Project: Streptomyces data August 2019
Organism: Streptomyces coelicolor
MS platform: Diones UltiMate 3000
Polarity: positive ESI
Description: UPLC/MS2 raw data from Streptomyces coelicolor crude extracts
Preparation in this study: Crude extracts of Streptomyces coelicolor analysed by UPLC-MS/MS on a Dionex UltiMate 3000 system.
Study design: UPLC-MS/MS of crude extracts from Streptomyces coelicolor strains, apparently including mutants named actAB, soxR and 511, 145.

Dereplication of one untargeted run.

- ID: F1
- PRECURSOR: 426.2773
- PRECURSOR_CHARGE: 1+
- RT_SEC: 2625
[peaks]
175.087 / 100 "C10H11N2O+",
408.263 / 4,
409.249 / 4,
426.283 / 17 "C25H36N3O3+ (precursor)"
$$$$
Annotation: The ion is C25H36N3O3+. (p = 1.00)

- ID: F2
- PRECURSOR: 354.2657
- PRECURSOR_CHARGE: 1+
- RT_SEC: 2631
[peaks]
104.071 / 15 "C4H10NO2+",
122.082 / 100 "C4H12NO3+",
163.112 / 6 "C11H15O+",
233.191 / 14 "C16H25O+"
$$$$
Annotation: The ion is C20H36NO4+. (p = 0.92)

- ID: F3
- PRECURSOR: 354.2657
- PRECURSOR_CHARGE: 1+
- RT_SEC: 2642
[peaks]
104.072 / 11 "C4H10NO2+",
122.082 / 100 "C4H12NO3+",
233.191 / 15 "C16H25O+"
$$$$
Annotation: The ion is C20H36NO4+. (p = 0.92)

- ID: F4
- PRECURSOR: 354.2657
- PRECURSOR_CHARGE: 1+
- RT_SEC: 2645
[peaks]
104.071 / 13 "C4H10NO2+",
122.082 / 100 "C4H12NO3+",
163.112 / 6 "C11H15O+",
233.191 / 16 "C16H25O+"
$$$$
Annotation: The ion is C20H36NO4+. (p = 0.92)

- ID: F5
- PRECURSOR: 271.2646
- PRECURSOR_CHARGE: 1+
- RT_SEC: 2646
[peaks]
55.055 / 13 "C4H7+",
57.071 / 57 "C4H9+",
69.071 / 24 "C5H9+",
71.086 / 33 "C5H11+",
83.086 / 20 "C6H11+",
85.102 / 17 "C6H13+",
97.102 / 13 "C7H13+",
103.076 / 36 "C5H11O2+",
117.092 / 21 "C6H13O2+",
271.263 / 100 "C17H35O2+ (precursor)"
$$$$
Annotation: Ion C17H35O2+, likely [M+H]+ of C17H34O2; structure open. (p = 0.99).
Ranked candidates for C17H34O2 [M+H]+: Methyl hexadecanoate, CCCCCCCCCCCCCCCC(=O)OC, p=38% | not listed, p=62%

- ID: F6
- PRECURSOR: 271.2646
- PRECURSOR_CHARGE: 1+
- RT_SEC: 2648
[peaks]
55.055 / 13 "C4H7+",
57.071 / 56 "C4H9+",
69.071 / 21 "C5H9+",
71.087 / 33 "C5H11+",
83.086 / 21 "C6H11+",
85.102 / 16 "C6H13+",
97.102 / 16 "C7H13+",
103.076 / 35 "C5H11O2+",
117.091 / 25 "C6H13O2+",
271.263 / 100 "C17H35O2+ (precursor)"
$$$$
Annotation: Ion C17H35O2+, likely [M+H]+ of C17H34O2; structure open. (p = 0.99).
Ranked candidates for C17H34O2 [M+H]+: Methyl hexadecanoate, CCCCCCCCCCCCCCCC(=O)OC, p=38% | not listed, p=62%

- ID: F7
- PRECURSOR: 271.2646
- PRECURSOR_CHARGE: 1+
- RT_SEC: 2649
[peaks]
57.071 / 53 "C4H9+",
69.071 / 22 "C5H9+",
71.087 / 33 "C5H11+",
81.071 / 11 "C6H9+",
83.086 / 18 "C6H11+",
85.102 / 15 "C6H13+",
97.102 / 11 "C7H13+",
103.076 / 37 "C5H11O2+",
117.091 / 21 "C6H13O2+",
271.263 / 100 "C17H35O2+ (precursor)"
$$$$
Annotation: Ion C17H35O2+, likely [M+H]+ of C17H34O2; structure open. Likely class: Fatty Acyls. (p = 0.99).
Ranked candidates for C17H34O2 [M+H]+: Methyl hexadecanoate, CCCCCCCCCCCCCCCC(=O)OC, p=38% | not listed, p=62%

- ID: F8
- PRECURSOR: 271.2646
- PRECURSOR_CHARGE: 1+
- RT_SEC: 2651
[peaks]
55.055 / 10 "C4H7+",
57.071 / 49 "C4H9+",
69.071 / 19 "C5H9+",
71.086 / 26 "C5H11+",
83.086 / 13 "C6H11+",
85.102 / 10 "C6H13+",
97.102 / 12 "C7H13+",
103.076 / 36 "C5H11O2+",
117.091 / 15 "C6H13O2+",
271.263 / 100 "C17H35O2+ (precursor)"
$$$$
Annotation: Ion C17H35O2+, likely [M+H]+ of C17H34O2; structure open. Likely class: Fatty Acyls. (p = 0.99).
Ranked candidates for C17H34O2 [M+H]+: Methyl hexadecanoate, CCCCCCCCCCCCCCCC(=O)OC, p=38% | not listed, p=62%

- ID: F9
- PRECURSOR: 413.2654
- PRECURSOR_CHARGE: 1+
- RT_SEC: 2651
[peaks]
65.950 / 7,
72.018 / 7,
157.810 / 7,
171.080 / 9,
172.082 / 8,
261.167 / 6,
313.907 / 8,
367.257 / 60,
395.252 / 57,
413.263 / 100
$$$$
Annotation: No annotation.

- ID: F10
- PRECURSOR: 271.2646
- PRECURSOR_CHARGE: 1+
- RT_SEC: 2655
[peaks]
55.055 / 12 "C4H7+",
57.071 / 47 "C4H9+",
69.071 / 22 "C5H9+",
71.086 / 34 "C5H11+",
83.086 / 20 "C6H11+",
85.102 / 16 "C6H13+",
97.102 / 14 "C7H13+",
103.076 / 37 "C5H11O2+",
117.091 / 20 "C6H13O2+",
271.263 / 100 "C17H35O2+ (precursor)"
$$$$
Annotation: Ion C17H35O2+, likely [M+H]+ of C17H34O2; structure open. Likely class: Fatty Acyls. (p = 0.99).
Ranked candidates for C17H34O2 [M+H]+: Methyl hexadecanoate, CCCCCCCCCCCCCCCC(=O)OC, p=38% | not listed, p=62%

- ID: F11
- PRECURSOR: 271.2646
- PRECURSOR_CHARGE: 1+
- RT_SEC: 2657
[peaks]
55.055 / 11 "C4H7+",
57.071 / 48 "C4H9+",
69.071 / 22 "C5H9+",
71.086 / 27 "C5H11+",
83.086 / 22 "C6H11+",
85.102 / 17 "C6H13+",
97.102 / 11 "C7H13+",
103.076 / 34 "C5H11O2+",
117.091 / 23 "C6H13O2+",
271.263 / 100 "C17H35O2+ (precursor)"
$$$$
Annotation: Ion C17H35O2+, likely [M+H]+ of C17H34O2; structure open. Likely class: Fatty Acyls. (p = 0.99).
Ranked candidates for C17H34O2 [M+H]+: Methyl hexadecanoate, CCCCCCCCCCCCCCCC(=O)OC, p=38% | not listed, p=62%

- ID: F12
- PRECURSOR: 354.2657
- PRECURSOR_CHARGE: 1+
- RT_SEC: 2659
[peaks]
104.071 / 13 "C4H10NO2+",
122.082 / 100 "C4H12NO3+",
233.191 / 16 "C16H25O+"
$$$$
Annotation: The ion is C20H36NO4+. (p = 0.92)

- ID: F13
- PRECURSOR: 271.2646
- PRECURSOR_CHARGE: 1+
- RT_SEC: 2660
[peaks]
55.055 / 9 "C4H7+",
57.071 / 53 "C4H9+",
69.071 / 21 "C5H9+",
71.086 / 28 "C5H11+",
83.086 / 23 "C6H11+",
85.102 / 18 "C6H13+",
97.102 / 14 "C7H13+",
103.076 / 32 "C5H11O2+",
117.092 / 24 "C6H13O2+",
271.263 / 100 "C17H35O2+ (precursor)"
$$$$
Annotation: Ion C17H35O2+, likely [M+H]+ of C17H34O2; structure open. Likely class: Fatty Acyls. (p = 0.99).
Ranked candidates for C17H34O2 [M+H]+: Methyl hexadecanoate, CCCCCCCCCCCCCCCC(=O)OC, p=38% | not listed, p=62%

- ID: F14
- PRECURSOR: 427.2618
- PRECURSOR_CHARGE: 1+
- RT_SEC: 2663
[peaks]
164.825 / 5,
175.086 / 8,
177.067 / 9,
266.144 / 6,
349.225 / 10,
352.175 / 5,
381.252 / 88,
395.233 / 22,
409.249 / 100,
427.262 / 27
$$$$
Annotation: No confident match or formula.

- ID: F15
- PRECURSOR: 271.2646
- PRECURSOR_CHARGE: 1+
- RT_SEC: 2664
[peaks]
55.055 / 12 "C4H7+",
57.071 / 53 "C4H9+",
69.071 / 20 "C5H9+",
71.086 / 33 "C5H11+",
83.086 / 21 "C6H11+",
85.102 / 18 "C6H13+",
97.102 / 15 "C7H13+",
103.076 / 49 "C5H11O2+",
117.092 / 22 "C6H13O2+",
271.263 / 100 "C17H35O2+ (precursor)"
$$$$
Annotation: Ion C17H35O2+, likely [M+H]+ of C17H34O2; structure open. Likely class: Fatty Acyls. (p = 0.99).
Ranked candidates for C17H34O2 [M+H]+: Methyl hexadecanoate, CCCCCCCCCCCCCCCC(=O)OC, p=38% | not listed, p=62%

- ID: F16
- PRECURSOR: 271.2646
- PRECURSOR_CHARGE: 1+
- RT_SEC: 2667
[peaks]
57.071 / 51 "C4H9+",
69.071 / 23 "C5H9+",
71.086 / 29 "C5H11+",
81.071 / 9 "C6H9+",
83.086 / 18 "C6H11+",
85.102 / 15 "C6H13+",
97.102 / 12 "C7H13+",
103.076 / 35 "C5H11O2+",
117.091 / 19 "C6H13O2+",
271.263 / 100 "C17H35O2+ (precursor)"
$$$$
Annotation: Ion C17H35O2+, likely [M+H]+ of C17H34O2; structure open. (p = 0.99).
Ranked candidates for C17H34O2 [M+H]+: Methyl hexadecanoate, CCCCCCCCCCCCCCCC(=O)OC, p=38% | not listed, p=62%

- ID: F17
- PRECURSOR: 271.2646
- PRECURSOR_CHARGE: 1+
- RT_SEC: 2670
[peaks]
55.055 / 12 "C4H7+",
57.071 / 51 "C4H9+",
69.071 / 20 "C5H9+",
71.087 / 31 "C5H11+",
83.086 / 17 "C6H11+",
85.102 / 19 "C6H13+",
97.102 / 12 "C7H13+",
103.076 / 39 "C5H11O2+",
117.091 / 21 "C6H13O2+",
271.263 / 100 "C17H35O2+ (precursor)"
$$$$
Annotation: Ion C17H35O2+, likely [M+H]+ of C17H34O2; structure open. Likely class: Fatty Acyls. (p = 0.99).
Ranked candidates for C17H34O2 [M+H]+: Methyl hexadecanoate, CCCCCCCCCCCCCCCC(=O)OC, p=38% | not listed, p=62%

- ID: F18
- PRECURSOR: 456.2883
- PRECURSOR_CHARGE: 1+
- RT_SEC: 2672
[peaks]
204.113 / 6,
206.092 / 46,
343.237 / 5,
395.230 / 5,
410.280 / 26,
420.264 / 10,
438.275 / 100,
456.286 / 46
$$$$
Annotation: No confident match or formula.

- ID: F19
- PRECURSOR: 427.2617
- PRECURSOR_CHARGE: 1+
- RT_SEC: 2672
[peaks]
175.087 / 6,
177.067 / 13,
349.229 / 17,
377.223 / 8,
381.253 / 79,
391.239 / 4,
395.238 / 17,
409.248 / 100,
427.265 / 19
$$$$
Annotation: Unassigned.

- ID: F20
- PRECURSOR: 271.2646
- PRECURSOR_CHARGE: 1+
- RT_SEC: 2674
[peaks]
57.071 / 54 "C4H9+",
69.071 / 22 "C5H9+",
71.087 / 29 "C5H11+",
83.086 / 19 "C6H11+",
85.102 / 13 "C6H13+",
95.086 / 9 "C7H11+",
97.102 / 11 "C7H13+",
103.076 / 39 "C5H11O2+",
117.092 / 20 "C6H13O2+",
271.263 / 100 "C17H35O2+ (precursor)"
$$$$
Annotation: Ion C17H35O2+, likely [M+H]+ of C17H34O2; structure open. Likely class: Fatty Acyls. (p = 0.99).
Ranked candidates for C17H34O2 [M+H]+: Methyl hexadecanoate, CCCCCCCCCCCCCCCC(=O)OC, p=38% | not listed, p=62%

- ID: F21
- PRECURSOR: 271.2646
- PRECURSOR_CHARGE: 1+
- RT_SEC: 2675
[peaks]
55.055 / 11 "C4H7+",
57.071 / 50 "C4H9+",
69.071 / 21 "C5H9+",
71.086 / 30 "C5H11+",
83.086 / 18 "C6H11+",
85.102 / 15 "C6H13+",
97.102 / 13 "C7H13+",
103.076 / 35 "C5H11O2+",
117.091 / 23 "C6H13O2+",
271.263 / 100 "C17H35O2+ (precursor)"
$$$$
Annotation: Ion C17H35O2+, likely [M+H]+ of C17H34O2; structure open. Likely class: Fatty Acyls. (p = 0.99).
Ranked candidates for C17H34O2 [M+H]+: Methyl hexadecanoate, CCCCCCCCCCCCCCCC(=O)OC, p=38% | not listed, p=62%

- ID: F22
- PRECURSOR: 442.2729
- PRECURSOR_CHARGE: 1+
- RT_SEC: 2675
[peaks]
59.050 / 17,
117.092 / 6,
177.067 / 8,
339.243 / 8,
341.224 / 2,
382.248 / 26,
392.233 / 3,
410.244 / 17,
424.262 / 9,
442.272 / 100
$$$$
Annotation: Unknown.

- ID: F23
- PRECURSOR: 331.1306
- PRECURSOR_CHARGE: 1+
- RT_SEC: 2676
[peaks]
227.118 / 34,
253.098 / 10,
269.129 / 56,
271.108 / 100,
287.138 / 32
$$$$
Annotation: Unknown.

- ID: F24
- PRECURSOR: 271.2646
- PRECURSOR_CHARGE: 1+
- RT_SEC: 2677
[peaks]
55.055 / 14 "C4H7+",
57.071 / 44 "C4H9+",
69.071 / 18 "C5H9+",
71.086 / 31 "C5H11+",
83.086 / 15 "C6H11+",
85.102 / 13 "C6H13+",
97.102 / 13 "C7H13+",
103.076 / 38 "C5H11O2+",
117.091 / 17 "C6H13O2+",
271.263 / 100 "C17H35O2+ (precursor)"
$$$$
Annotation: Ion C17H35O2+, likely [M+H]+ of C17H34O2; structure open. (p = 0.99).
Ranked candidates for C17H34O2 [M+H]+: Methyl hexadecanoate, CCCCCCCCCCCCCCCC(=O)OC, p=38% | not listed, p=62%

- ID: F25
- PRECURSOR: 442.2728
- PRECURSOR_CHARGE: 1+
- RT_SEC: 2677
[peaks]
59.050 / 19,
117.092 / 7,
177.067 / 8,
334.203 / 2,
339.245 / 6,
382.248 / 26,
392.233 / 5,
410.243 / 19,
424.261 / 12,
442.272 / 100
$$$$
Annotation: Unknown.

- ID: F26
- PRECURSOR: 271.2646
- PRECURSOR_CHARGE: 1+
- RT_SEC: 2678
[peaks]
55.055 / 13 "C4H7+",
57.071 / 59 "C4H9+",
69.071 / 25 "C5H9+",
71.087 / 29 "C5H11+",
83.086 / 20 "C6H11+",
85.102 / 15 "C6H13+",
97.102 / 13 "C7H13+",
103.076 / 37 "C5H11O2+",
117.092 / 21 "C6H13O2+",
271.263 / 100 "C17H35O2+ (precursor)"
$$$$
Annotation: Ion C17H35O2+, likely [M+H]+ of C17H34O2; structure open. Likely class: Fatty Acyls. (p = 0.98).
Ranked candidates for C17H34O2 [M+H]+: Methyl hexadecanoate, CCCCCCCCCCCCCCCC(=O)OC, p=38% | not listed, p=62%

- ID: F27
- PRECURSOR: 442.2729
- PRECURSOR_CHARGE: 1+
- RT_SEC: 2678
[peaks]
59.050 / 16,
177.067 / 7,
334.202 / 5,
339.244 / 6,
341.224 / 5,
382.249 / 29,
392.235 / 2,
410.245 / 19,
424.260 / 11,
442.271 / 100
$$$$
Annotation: No annotation.

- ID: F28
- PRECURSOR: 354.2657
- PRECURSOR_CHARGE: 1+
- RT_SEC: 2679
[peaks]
104.071 / 13 "C4H10NO2+",
122.082 / 100 "C4H12NO3+",
149.097 / 6 "C10H13O+",
233.192 / 12 "C16H25O+"
$$$$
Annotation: The ion is C20H36NO4+. (p = 0.92)

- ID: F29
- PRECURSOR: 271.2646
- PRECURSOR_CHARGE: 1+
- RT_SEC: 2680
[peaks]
55.055 / 13 "C4H7+",
57.071 / 49 "C4H9+",
69.071 / 19 "C5H9+",
71.086 / 29 "C5H11+",
83.086 / 20 "C6H11+",
85.102 / 12 "C6H13+",
97.102 / 14 "C7H13+",
103.076 / 31 "C5H11O2+",
117.092 / 23 "C6H13O2+",
271.263 / 100 "C17H35O2+ (precursor)"
$$$$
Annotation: Ion C17H35O2+, likely [M+H]+ of C17H34O2; structure open. Likely class: Fatty Acyls. (p = 0.99).
Ranked candidates for C17H34O2 [M+H]+: Methyl hexadecanoate, CCCCCCCCCCCCCCCC(=O)OC, p=38% | not listed, p=62%

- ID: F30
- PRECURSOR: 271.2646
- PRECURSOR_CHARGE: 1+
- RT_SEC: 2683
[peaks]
55.055 / 13 "C4H7+",
57.071 / 47 "C4H9+",
69.071 / 22 "C5H9+",
71.087 / 33 "C5H11+",
83.086 / 21 "C6H11+",
85.102 / 17 "C6H13+",
97.102 / 13 "C7H13+",
103.076 / 33 "C5H11O2+",
117.091 / 21 "C6H13O2+",
271.263 / 100 "C17H35O2+ (precursor)"
$$$$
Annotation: Ion C17H35O2+, likely [M+H]+ of C17H34O2; structure open. (p = 0.98).
Ranked candidates for C17H34O2 [M+H]+: Methyl hexadecanoate, CCCCCCCCCCCCCCCC(=O)OC, p=38% | not listed, p=62%

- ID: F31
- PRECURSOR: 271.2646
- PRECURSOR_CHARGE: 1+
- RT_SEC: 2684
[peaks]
55.055 / 11 "C4H7+",
57.071 / 56 "C4H9+",
69.071 / 26 "C5H9+",
71.087 / 39 "C5H11+",
83.086 / 22 "C6H11+",
85.102 / 18 "C6H13+",
97.102 / 14 "C7H13+",
103.076 / 46 "C5H11O2+",
117.092 / 28 "C6H13O2+",
271.263 / 100 "C17H35O2+ (precursor)"
$$$$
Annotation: Ion C17H35O2+, likely [M+H]+ of C17H34O2; structure open. (p = 0.99).
Ranked candidates for C17H34O2 [M+H]+: Methyl hexadecanoate, CCCCCCCCCCCCCCCC(=O)OC, p=38% | not listed, p=62%

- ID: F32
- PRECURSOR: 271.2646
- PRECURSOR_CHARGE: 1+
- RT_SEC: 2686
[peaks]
55.055 / 11 "C4H7+",
57.071 / 56 "C4H9+",
69.071 / 26 "C5H9+",
71.087 / 35 "C5H11+",
83.086 / 20 "C6H11+",
85.102 / 15 "C6H13+",
97.102 / 12 "C7H13+",
103.076 / 46 "C5H11O2+",
117.091 / 22 "C6H13O2+",
271.263 / 100 "C17H35O2+ (precursor)"
$$$$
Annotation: Ion C17H35O2+, likely [M+H]+ of C17H34O2; structure open. Likely class: Fatty Acyls. (p = 0.99).
Ranked candidates for C17H34O2 [M+H]+: Methyl hexadecanoate, CCCCCCCCCCCCCCCC(=O)OC, p=38% | not listed, p=62%

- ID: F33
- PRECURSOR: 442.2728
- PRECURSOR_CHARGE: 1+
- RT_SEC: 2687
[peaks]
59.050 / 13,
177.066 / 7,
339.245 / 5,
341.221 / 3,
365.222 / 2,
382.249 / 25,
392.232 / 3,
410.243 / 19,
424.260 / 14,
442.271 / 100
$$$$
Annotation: Not annotated.

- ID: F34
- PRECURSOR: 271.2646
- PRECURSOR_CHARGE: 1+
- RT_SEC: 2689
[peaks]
55.055 / 8 "C4H7+",
57.071 / 48 "C4H9+",
69.071 / 22 "C5H9+",
71.086 / 30 "C5H11+",
83.086 / 23 "C6H11+",
85.102 / 16 "C6H13+",
97.102 / 15 "C7H13+",
103.076 / 37 "C5H11O2+",
117.091 / 24 "C6H13O2+",
271.263 / 100 "C17H35O2+ (precursor)"
$$$$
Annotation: Ion C17H35O2+, likely [M+H]+ of C17H34O2; structure open. Likely class: Fatty Acyls. (p = 0.98).
Ranked candidates for C17H34O2 [M+H]+: Methyl hexadecanoate, CCCCCCCCCCCCCCCC(=O)OC, p=38% | not listed, p=62%

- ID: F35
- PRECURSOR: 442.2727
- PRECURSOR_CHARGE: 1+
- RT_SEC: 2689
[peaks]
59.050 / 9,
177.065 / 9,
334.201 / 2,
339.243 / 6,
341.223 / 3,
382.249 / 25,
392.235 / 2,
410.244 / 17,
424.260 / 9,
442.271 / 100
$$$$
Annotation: No annotation.

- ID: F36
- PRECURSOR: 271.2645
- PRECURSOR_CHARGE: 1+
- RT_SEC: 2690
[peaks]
57.071 / 53 "C4H9+",
69.071 / 19 "C5H9+",
71.087 / 30 "C5H11+",
81.071 / 10 "C6H9+",
83.086 / 18 "C6H11+",
85.102 / 19 "C6H13+",
97.102 / 12 "C7H13+",
103.076 / 39 "C5H11O2+",
117.091 / 21 "C6H13O2+",
271.263 / 100 "C17H35O2+ (precursor)"
$$$$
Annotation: Ion C17H35O2+, likely [M+H]+ of C17H34O2; structure open. Likely class: Fatty Acyls. (p = 0.99).
Ranked candidates for C17H34O2 [M+H]+: Methyl hexadecanoate, CCCCCCCCCCCCCCCC(=O)OC, p=38% | not listed, p=62%

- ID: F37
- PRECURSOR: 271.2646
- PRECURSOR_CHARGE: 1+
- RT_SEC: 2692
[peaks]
57.071 / 58 "C4H9+",
69.071 / 21 "C5H9+",
71.086 / 31 "C5H11+",
83.086 / 20 "C6H11+",
85.102 / 17 "C6H13+",
95.086 / 12 "C7H11+",
97.102 / 16 "C7H13+",
103.076 / 45 "C5H11O2+",
117.091 / 19 "C6H13O2+",
271.263 / 100 "C17H35O2+ (precursor)"
$$$$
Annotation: Ion C17H35O2+, likely [M+H]+ of C17H34O2; structure open. Likely class: Fatty Acyls. (p = 0.99).
Ranked candidates for C17H34O2 [M+H]+: Methyl hexadecanoate, CCCCCCCCCCCCCCCC(=O)OC, p=38% | not listed, p=62%

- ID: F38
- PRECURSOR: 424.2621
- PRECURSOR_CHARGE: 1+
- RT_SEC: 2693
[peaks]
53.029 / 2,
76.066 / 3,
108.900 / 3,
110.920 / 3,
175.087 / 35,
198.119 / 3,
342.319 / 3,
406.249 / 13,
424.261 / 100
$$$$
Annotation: No confident match or formula.
